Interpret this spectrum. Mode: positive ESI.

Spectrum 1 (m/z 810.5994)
strong (>30%): 184.0740 [C5H15NO4P+]
medium (5-30%): 60.0817 [C3H10N+] 86.0972 [C5H12N+] 125.0004 [C2H6O4P+]
weak (<5%): 71.0739 98.9849 810.6031 [precursor]
-> Fragments are those of a phosphatidylcholine. Mass fits PC 38:4, C46H84NO8P, as [M+H]+. Only the total of carbons and double bonds is known. RT = 4.1 min

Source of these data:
Sample origin: Mus musculus
Mass spectrometer: Q Exactive Plus
Extract: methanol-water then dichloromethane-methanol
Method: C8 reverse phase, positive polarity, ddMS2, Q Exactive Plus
Material: plasma
Treatment: influenza A virus infection
Health: influenza
Latitude and longitude as deposited: 35.19 N, 97.44 W
Study: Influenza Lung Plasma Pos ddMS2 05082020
